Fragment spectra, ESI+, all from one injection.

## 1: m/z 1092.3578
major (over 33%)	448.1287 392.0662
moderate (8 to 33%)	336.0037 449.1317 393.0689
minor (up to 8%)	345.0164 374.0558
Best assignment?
No confident match or formula. RT 5.5 min.

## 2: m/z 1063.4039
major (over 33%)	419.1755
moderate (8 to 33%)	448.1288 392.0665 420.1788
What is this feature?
Unassigned. RT 5.8 min.

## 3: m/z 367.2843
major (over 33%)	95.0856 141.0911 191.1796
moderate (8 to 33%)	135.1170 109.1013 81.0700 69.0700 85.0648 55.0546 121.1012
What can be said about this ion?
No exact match. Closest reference: FA 18:1;O2 ([M+H-H2O]+ 297.2424), shifted by +70.0419 (+C4H6O). (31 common, 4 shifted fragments) That gives C22H39O4+. The link is tentative. RT 6.8 min.
Peaks:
141.0911 = C8H13O2+
135.1170 = C10H15+
109.1013 = C8H13+
95.0856 = C7H11+
85.0648 = C5H9O+
81.0700 = C6H9+
69.0700 = C5H9+
55.0546 = C4H7+

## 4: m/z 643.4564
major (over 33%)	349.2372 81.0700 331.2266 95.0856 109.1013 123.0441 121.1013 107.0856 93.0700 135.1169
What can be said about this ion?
Ion formula C39H63O7+; adduct and structure open. (p = 0.98). RT 7.5 min.
Peaks:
349.2372 = C21H33O4+
331.2266 = C21H31O3+
135.1169 = C10H15+
123.0441 = C7H7O2+
109.1013 = C8H13+
107.0856 = C8H11+
95.0856 = C7H11+
93.0700 = C7H9+
81.0700 = C6H9+

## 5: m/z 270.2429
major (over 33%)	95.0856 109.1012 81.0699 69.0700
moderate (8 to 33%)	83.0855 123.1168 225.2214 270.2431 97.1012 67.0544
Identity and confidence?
Likely formula C16H28O2 ([M+NH4]+, ion C16H32NO2+). (p = 0.75). RT 6.8 min.
Peaks:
270.2431 = precursor
225.2214 = C15H29O+ (loss of CH3NO)
123.1168 = C9H15+ (loss of C7H17NO2)
109.1012 = C8H13+ (loss of C8H19NO2)
97.1012 = C7H13+ (loss of C9H19NO2)
95.0856 = C7H11+ (loss of C9H21NO2)
83.0855 = C6H11+ (loss of C10H21NO2)
81.0699 = C6H9+ (loss of C10H23NO2)
69.0700 = C5H9+
67.0544 = C5H7+

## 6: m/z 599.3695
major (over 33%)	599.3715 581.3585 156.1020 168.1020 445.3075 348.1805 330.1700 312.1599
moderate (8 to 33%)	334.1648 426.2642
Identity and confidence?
Ion formula C34H51N2O7+; adduct and structure open. (p = 0.92). RT 6.6 min.
Peaks:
599.3715 = precursor
581.3585 = C34H49N2O6+ (loss of H2O)
445.3075 = C26H41N2O4+ (loss of C8H10O3)
426.2642 = C26H36NO4+ (loss of C8H15NO3)
348.1805 = C19H26NO5+
334.1648 = C18H24NO5+
330.1700 = C19H24NO4+
312.1599 = C19H22NO3+
168.1020 = C9H14NO2+
156.1020 = C8H14NO2+

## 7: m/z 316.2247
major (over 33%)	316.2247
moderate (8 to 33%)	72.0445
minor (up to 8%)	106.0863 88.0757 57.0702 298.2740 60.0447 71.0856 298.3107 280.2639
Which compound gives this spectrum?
Ion formula C18H31NNaO2+; adduct and structure open. This ion alone may not settle the call. (p = 0.92). RT 6.2 min.
Peaks:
316.2247 = precursor
106.0863 = C4H12NO2+
88.0757 = C4H10NO+
72.0445 = C3H6NO+
71.0856 = C5H11+
60.0447 = C2H6NO+
57.0702 = C4H9+

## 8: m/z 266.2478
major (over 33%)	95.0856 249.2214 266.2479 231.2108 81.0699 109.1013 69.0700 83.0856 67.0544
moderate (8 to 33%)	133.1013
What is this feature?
Ion formula C17H32NO+; adduct and structure open. (p = 0.99). RT 7.1 min.
Peaks:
266.2479 = precursor
249.2214 = C17H29O+ (loss of NH3)
231.2108 = C17H27+ (loss of H2O + NH3)
133.1013 = C10H13+ (loss of C7H19NO)
109.1013 = C8H13+ (loss of C9H19NO)
95.0856 = C7H11+ (loss of C10H21NO)
83.0856 = C6H11+ (loss of C11H21NO)
81.0699 = C6H9+ (loss of C11H23NO)
69.0700 = C5H9+ (loss of C12H23NO)
67.0544 = C5H7+ (loss of C12H25NO)

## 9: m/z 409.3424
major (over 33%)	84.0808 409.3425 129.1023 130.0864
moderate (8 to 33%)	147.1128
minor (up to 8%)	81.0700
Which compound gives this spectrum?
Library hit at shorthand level: FA 18:2 amide of lysine | C24H44N2O3 | [M+H]+. Class: N-acyl amide. RT 6.0 min.
Peaks:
409.3425 = precursor
147.1128 = C6H15N2O2+
130.0864 = C6H12NO2+
129.1023 = C6H13N2O+
84.0808 = C5H10N+
81.0700 = C6H9+

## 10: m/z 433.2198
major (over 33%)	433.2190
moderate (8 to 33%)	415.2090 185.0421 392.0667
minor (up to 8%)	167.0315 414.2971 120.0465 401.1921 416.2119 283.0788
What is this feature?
Likely formula C22H34O7 ([M+Na]+, ion C22H34NaO7+). (p = 0.91). RT 6.2 min.
Peaks:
433.2190 = precursor
415.2090 = C22H32NaO6+ (loss of H2O)
283.0788 = C11H16NaO7+ (loss of C11H18)
185.0421 = C6H10NaO5+
167.0315 = C6H8NaO4+

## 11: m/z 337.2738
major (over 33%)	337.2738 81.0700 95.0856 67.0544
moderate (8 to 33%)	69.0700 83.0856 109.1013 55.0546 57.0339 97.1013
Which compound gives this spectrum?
Lipid MG 18:2 (C21H38O4, [M+H-H2O]+); chains and positions are not fixed. (p = 0.91). RT 7.5 min.
Peaks:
337.2738 = precursor
109.1013 = C8H13+
97.1013 = C7H13+
95.0856 = C7H11+
83.0856 = C6H11+
81.0700 = C6H9+
69.0700 = C5H9+
67.0544 = C5H7+
57.0339 = C3H5O+
55.0546 = C4H7+

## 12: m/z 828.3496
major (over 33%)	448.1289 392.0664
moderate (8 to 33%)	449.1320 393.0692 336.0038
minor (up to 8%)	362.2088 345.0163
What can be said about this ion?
No annotation. RT 5.6 min.

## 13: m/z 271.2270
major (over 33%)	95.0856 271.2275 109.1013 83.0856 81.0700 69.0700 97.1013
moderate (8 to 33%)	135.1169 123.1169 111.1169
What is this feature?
Likely formula C16H30O3 ([M+H]+, ion C16H31O3+). Class: Fatty Acyls. (p = 0.91). RT 6.4 min.
Peaks:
271.2275 = precursor
135.1169 = C10H15+ (loss of C6H16O3)
123.1169 = C9H15+ (loss of C7H16O3)
111.1169 = C8H15+ (loss of C8H16O3)
109.1013 = C8H13+ (loss of C8H18O3)
97.1013 = C7H13+ (loss of C9H18O3)
95.0856 = C7H11+ (loss of C9H20O3)
83.0856 = C6H11+ (loss of C10H20O3)
81.0700 = C6H9+ (loss of C10H22O3)
69.0700 = C5H9+

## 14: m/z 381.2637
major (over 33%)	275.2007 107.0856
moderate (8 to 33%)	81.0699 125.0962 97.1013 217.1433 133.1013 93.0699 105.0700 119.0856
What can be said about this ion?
Ion formula C22H37O5+; adduct and structure open. (p = 1.00). RT 7.2 min.
Peaks:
275.2007 = C18H27O2+ (loss of C4H10O3)
217.1433 = C11H21O4+ (loss of C11H16O)
133.1013 = C10H13+
125.0962 = C8H13O+
119.0856 = C9H11+
107.0856 = C8H11+
105.0700 = C8H9+
97.1013 = C7H13+
93.0699 = C7H9+
81.0699 = C6H9+

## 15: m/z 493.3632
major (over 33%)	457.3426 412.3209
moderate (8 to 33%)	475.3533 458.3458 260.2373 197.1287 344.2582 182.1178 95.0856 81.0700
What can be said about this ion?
Tentative composition C28H49N2O5+. (p = 0.64). RT 7.4 min.
Peaks:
475.3533 = C28H47N2O4+ (loss of H2O)
457.3426 = C28H45N2O3+ (loss of 2 H2O)
412.3209 = C27H42NO2+ (loss of CH7NO3)
344.2582 = C22H34NO2+ (loss of C6H15NO3)
260.2373 = C18H30N+
197.1287 = C10H17N2O2+
182.1178 = C10H16NO2+
95.0856 = C7H11+
81.0700 = C6H9+

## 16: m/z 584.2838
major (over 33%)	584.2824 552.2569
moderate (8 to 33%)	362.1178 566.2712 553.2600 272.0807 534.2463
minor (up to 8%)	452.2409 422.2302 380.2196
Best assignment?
Likely formula C30H43NO9 ([M+Na]+, ion C30H43NNaO9+). (p = 0.96). RT 5.6 min.
Peaks:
584.2824 = precursor
566.2712 = C30H41NNaO8+ (loss of H2O)
552.2569 = C29H39NNaO8+ (loss of CH4O)
452.2409 = C25H35NNaO5+ (loss of C5H8O4)
422.2302 = C24H33NNaO4+ (loss of C6H10O5)
380.2196 = C22H31NNaO3+

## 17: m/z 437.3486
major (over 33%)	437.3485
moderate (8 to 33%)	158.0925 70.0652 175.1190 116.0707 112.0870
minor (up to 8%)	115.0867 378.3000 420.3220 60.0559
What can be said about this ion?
Likely formula C24H44N4O3 ([M+H]+, ion C24H45N4O3+). Class: Carboxylic acids and derivatives. (p = 0.99). RT 6.1 min.
Peaks:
437.3485 = precursor
420.3220 = C24H42N3O3+ (loss of NH3)
378.3000 = C23H40NO3+ (loss of CH5N3)
175.1190 = C6H15N4O2+
158.0925 = C6H12N3O2+
116.0707 = C5H10NO2+
115.0867 = C5H11N2O+
112.0870 = C5H10N3+
70.0652 = C4H8N+

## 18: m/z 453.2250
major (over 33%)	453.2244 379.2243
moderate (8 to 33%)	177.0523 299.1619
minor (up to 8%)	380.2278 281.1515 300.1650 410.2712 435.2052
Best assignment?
Likely formula C25H34O6 ([M+Na]+, ion C25H34NaO6+). (p = 0.97). RT 5.5 min.
Peaks:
453.2244 = precursor
379.2243 = C23H32NaO3+ (loss of C2H2O3)
299.1619 = C17H24NaO3+ (loss of C8H10O3)
281.1515 = C17H22NaO2+ (loss of C8H12O4)
177.0523 = C8H10NaO3+

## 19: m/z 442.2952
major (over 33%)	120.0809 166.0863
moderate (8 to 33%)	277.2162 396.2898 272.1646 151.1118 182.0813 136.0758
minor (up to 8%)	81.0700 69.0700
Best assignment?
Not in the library, but it fragments like FA 18:3 amide of phenylalanine offset by +15.9949 = +O. (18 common, 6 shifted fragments) That gives C27H39NO4 ([M+H]+). Probably an extra oxygen (hydroxylated or oxidized form); the site is not known. The formula is firmer than the structure. RT 6.9 min.
Peaks:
396.2898 = C26H38NO2+ (loss of CH2O2)
277.2162 = C18H29O2+ (loss of C9H11NO2)
182.0813 = C9H12NO3+
166.0863 = C9H12NO2+
151.1118 = C10H15O+
136.0758 = C8H10NO+
120.0809 = C8H10N+
81.0700 = C6H9+
69.0700 = C5H9+

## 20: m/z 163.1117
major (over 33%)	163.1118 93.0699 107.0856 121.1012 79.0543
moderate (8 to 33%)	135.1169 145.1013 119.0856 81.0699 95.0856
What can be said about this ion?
Level 3: related to the [M+H-H2O]+ ion of 3-(2-methylpropyl)-3a,4,5,6-tetrahydro-2-benzofuran-1(3h)-one, CC(C)CC1OC(=O)C2=CCCCC21, with -CH2 (-14.0157 Da). 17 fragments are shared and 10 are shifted. That gives C11H15O+. The link is tentative. RT 6.1 min.
Peaks:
163.1118 = precursor
145.1013 = C11H13+ (loss of H2O)
135.1169 = C10H15+ (loss of CO)
119.0856 = C9H11+ (loss of C2H4O)
107.0856 = C8H11+ (loss of C3H4O)
95.0856 = C7H11+ (loss of C4H4O)
93.0699 = C7H9+ (loss of C4H6O)
81.0699 = C6H9+ (loss of C5H6O)
79.0543 = C6H7+ (loss of C5H8O)

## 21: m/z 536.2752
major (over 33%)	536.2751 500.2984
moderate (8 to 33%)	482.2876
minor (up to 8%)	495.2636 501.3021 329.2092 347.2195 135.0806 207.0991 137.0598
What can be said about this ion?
Likely formula C27H44ClNO6 ([M+Na]+, ion C27H44ClNNaO6+). (p = 0.93). RT 7.5 min.
Peaks:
536.2751 = precursor
500.2984 = C27H43NNaO6+ (loss of HCl)
347.2195 = C19H32NaO4+ (loss of C8H12ClNO2)
329.2092 = C19H30NaO3+
207.0991 = C10H16NaO3+
137.0598 = C8H9O2+
135.0806 = C9H11O+

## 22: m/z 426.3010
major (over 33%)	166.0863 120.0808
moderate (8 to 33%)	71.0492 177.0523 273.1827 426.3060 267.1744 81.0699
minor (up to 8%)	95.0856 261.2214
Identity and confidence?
Tentative: FA 18:3 amide of phenylalanine (C27H39NO3, [M+H]+). Compound class: N-acyl amide. RT 6.7 min.
Peaks:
261.2214 = C18H29O+ (loss of C9H11NO2)
166.0863 = C9H12NO2+
120.0808 = C8H10N+
95.0856 = C7H11+
81.0699 = C6H9+

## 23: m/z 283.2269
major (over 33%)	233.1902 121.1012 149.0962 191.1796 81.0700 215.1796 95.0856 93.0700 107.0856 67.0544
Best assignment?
Ion formula C17H31O3+; adduct and structure open. (p = 0.99). RT 5.7 min.
Peaks:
233.1902 = C16H25O+ (loss of CH6O2)
215.1796 = C16H23+ (loss of CH8O3)
191.1796 = C14H23+ (loss of C3H8O3)
149.0962 = C10H13O+ (loss of C7H18O2)
107.0856 = C8H11+ (loss of C9H20O3)
95.0856 = C7H11+ (loss of C10H20O3)
93.0700 = C7H9+ (loss of C10H22O3)
81.0700 = C6H9+
67.0544 = C5H7+

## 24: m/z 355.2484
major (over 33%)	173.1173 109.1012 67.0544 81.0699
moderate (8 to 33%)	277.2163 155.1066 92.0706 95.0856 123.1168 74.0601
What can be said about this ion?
Ion formula C20H35O5+; adduct and structure open. (p = 1.00). RT 6.8 min.
Peaks:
277.2163 = C18H29O2+ (loss of C2H6O3)
173.1173 = C9H17O3+ (loss of C11H18O2)
155.1066 = C9H15O2+
123.1168 = C9H15+
109.1012 = C8H13+
95.0856 = C7H11+
81.0699 = C6H9+
67.0544 = C5H7+

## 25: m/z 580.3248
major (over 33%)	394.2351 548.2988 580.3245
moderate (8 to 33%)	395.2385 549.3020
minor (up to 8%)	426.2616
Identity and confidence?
Likely formula C32H47NO7 ([M+Na]+, ion C32H47NNaO7+). (p = 0.95). RT 6.3 min.
Peaks:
580.3245 = precursor
548.2988 = C31H43NNaO6+ (loss of CH4O)
426.2616 = C24H37NNaO4+ (loss of C8H10O3)
394.2351 = C23H33NNaO3+ (loss of C9H14O4)

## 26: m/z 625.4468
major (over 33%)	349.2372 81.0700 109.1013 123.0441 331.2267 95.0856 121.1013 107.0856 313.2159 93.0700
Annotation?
Tentative composition C39H61O6+. (p = 0.88). RT 7.5 min.
Peaks:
349.2372 = C21H33O4+
331.2267 = C21H31O3+
313.2159 = C21H29O2+
123.0441 = C7H7O2+
109.1013 = C8H13+
107.0856 = C8H11+
95.0856 = C7H11+
93.0700 = C7H9+
81.0700 = C6H9+

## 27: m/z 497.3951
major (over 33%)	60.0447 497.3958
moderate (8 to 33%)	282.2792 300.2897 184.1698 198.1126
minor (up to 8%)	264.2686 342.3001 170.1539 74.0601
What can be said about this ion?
Formula C28H52N2O5 ([M+H]+), rings plus double bonds: 4. No structure assigned. RT 7.3 min.
Peaks:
497.3958 = precursor
342.3001 = C20H40NO3+ (loss of C8H13NO2)
300.2897 = C18H38NO2+ (loss of C10H15NO3)
282.2792 = C18H36NO+
264.2686 = C18H34N+
198.1126 = C10H16NO3+
184.1698 = C11H22NO+
170.1539 = C10H20NO+
74.0601 = C3H8NO+
60.0447 = C2H6NO+

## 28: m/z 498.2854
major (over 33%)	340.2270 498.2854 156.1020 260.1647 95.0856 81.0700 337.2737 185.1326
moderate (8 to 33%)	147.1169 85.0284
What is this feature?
Ion formula C29H40NO6+; adduct and structure open. (p = 0.98). RT 6.0 min.
Peaks:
498.2854 = precursor
340.2270 = C22H30NO2+ (loss of C7H10O4)
260.1647 = C16H22NO2+
185.1326 = C14H17+
156.1020 = C8H14NO2+
147.1169 = C11H15+
95.0856 = C7H11+
85.0284 = C4H5O2+
81.0700 = C6H9+

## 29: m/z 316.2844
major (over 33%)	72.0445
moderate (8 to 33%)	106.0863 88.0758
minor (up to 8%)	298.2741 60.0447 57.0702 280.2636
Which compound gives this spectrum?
Likely formula C18H37NO3 ([M+H]+, ion C18H38NO3+). (p = 0.74). RT 6.1 min.
Peaks:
298.2741 = C18H36NO2+ (loss of H2O)
280.2636 = C18H34NO+ (loss of 2 H2O)
106.0863 = C4H12NO2+
88.0758 = C4H10NO+
72.0445 = C3H6NO+
60.0447 = C2H6NO+
57.0702 = C4H9+

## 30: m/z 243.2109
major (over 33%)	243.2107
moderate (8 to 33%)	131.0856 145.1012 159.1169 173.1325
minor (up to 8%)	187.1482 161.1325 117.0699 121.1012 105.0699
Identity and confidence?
Ion formula C18H27+; adduct and structure open. (p = 1.00). RT 6.5 min.
Peaks:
243.2107 = precursor
187.1482 = C14H19+ (loss of C4H8)
173.1325 = C13H17+ (loss of C5H10)
161.1325 = C12H17+ (loss of C6H10)
159.1169 = C12H15+ (loss of C6H12)
145.1012 = C11H13+ (loss of C7H14)
131.0856 = C10H11+ (loss of C8H16)
117.0699 = C9H9+ (loss of C9H18)
105.0699 = C8H9+ (loss of C10H18)

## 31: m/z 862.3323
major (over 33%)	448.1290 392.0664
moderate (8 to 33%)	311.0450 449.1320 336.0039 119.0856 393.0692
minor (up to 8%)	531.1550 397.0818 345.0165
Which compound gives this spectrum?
Unknown. RT 5.7 min.

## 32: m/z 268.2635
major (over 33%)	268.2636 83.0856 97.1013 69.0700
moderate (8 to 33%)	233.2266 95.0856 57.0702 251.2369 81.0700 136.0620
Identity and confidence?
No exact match. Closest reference: FA 18:1 amide ([M+H]+ 282.2791), shifted by -14.0157 (-CH2). 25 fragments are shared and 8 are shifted. Ion C17H34NO+, neutral C17H33NO. Likely change: one CH2 fewer (demethylated form or lower homolog). The formula is firmer than the structure. RT 7.6 min.
Peaks:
268.2636 = precursor
251.2369 = C17H31O+ (loss of NH3)
233.2266 = C17H29+ (loss of H2O + NH3)
97.1013 = C7H13+ (loss of C10H21NO)
95.0856 = C7H11+ (loss of C10H23NO)
83.0856 = C6H11+ (loss of C11H23NO)
81.0700 = C6H9+ (loss of C11H25NO)
69.0700 = C5H9+ (loss of C12H25NO)
57.0702 = C4H9+

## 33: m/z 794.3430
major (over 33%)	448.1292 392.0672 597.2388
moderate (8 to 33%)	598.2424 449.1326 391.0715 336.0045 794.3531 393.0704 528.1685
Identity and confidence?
Not annotated. RT 6.2 min.

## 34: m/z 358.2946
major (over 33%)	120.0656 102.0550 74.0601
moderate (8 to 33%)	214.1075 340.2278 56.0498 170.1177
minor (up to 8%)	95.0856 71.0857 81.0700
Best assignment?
Formula C20H39NO4, ion [M+H]+. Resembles Thr-C16:0 (CCCCCCCCCCCCCCCC(=O)NC(C(=O)O)C(C)O) but not peak for peak; possibly an isomer. Ambiguous: CCCCCCCCCCCCCCCC(=O)NC(CCO)C(=O)O fits too. RT 7.3 min.
Peaks:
120.0656 = C4H10NO3+
102.0550 = C4H8NO2+
95.0856 = C7H11+
81.0700 = C6H9+
74.0601 = C3H8NO+
71.0857 = C5H11+
56.0498 = C3H6N+

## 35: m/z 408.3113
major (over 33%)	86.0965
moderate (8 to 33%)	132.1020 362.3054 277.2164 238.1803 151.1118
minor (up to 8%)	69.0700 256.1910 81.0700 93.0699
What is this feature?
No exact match. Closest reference: FA 16:2 amide of leucine ([M+H]+ 366.3003), shifted by +42.0106 (+C2H2O). 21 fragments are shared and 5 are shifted. Formula C24H41NO4, [M+H]+. The scaffold is a hypothesis. RT 6.9 min.
Peaks:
362.3054 = C23H40NO2+ (loss of CH2O2)
277.2164 = C18H29O2+ (loss of C6H13NO2)
151.1118 = C10H15O+
132.1020 = C6H14NO2+
93.0699 = C7H9+
86.0965 = C5H12N+
81.0700 = C6H9+
69.0700 = C5H9+

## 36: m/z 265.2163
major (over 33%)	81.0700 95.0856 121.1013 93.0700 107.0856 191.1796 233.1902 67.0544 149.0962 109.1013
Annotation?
Ion formula C17H29O2+; adduct and structure open. Class: Fatty Acyls. (p = 1.00). RT 5.7 min.
Peaks:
233.1902 = C16H25O+ (loss of CH4O)
191.1796 = C14H23+ (loss of C3H6O2)
149.0962 = C10H13O+ (loss of C7H16O)
109.1013 = C8H13+ (loss of C9H16O2)
107.0856 = C8H11+ (loss of C9H18O2)
95.0856 = C7H11+ (loss of C10H18O2)
93.0700 = C7H9+ (loss of C10H20O2)
81.0700 = C6H9+ (loss of C11H20O2)
67.0544 = C5H7+ (loss of C12H22O2)

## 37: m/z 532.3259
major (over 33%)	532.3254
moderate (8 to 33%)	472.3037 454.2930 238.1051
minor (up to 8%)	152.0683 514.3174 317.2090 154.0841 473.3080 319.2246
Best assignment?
Likely formula C28H47NO7 ([M+Na]+, ion C28H47NNaO7+). (p = 0.94). RT 5.9 min.
Peaks:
532.3254 = precursor
472.3037 = C26H43NNaO5+ (loss of C2H4O2)
454.2930 = C26H41NNaO4+ (loss of C2H6O3)
319.2246 = C18H32NaO3+
317.2090 = C18H30NaO3+
238.1051 = C10H17NNaO4+
154.0841 = C6H13NNaO2+
152.0683 = C6H11NNaO2+

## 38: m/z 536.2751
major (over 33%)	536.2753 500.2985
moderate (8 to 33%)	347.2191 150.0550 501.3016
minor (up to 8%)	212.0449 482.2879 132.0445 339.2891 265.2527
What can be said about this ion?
Likely formula C27H44ClNO6 ([M+Na]+, ion C27H44ClNNaO6+). (p = 0.95). RT 6.9 min.
Peaks:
536.2753 = precursor
500.2985 = C27H43NNaO6+ (loss of HCl)
347.2191 = C19H32NaO4+ (loss of C8H12ClNO2)
339.2891 = C21H39O3+ (loss of C6H5ClNNaO3)
265.2527 = C18H33O+
212.0449 = C8H12ClNNaO2+
150.0550 = C8H8NO2+
132.0445 = C8H6NO+

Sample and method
Sample origin: Alternaria
Mass spectrometer: Q Exactive
Sample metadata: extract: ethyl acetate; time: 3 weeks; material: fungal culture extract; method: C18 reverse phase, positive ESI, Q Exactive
Project: Chemical and Genetic Fungal Diversity
Repository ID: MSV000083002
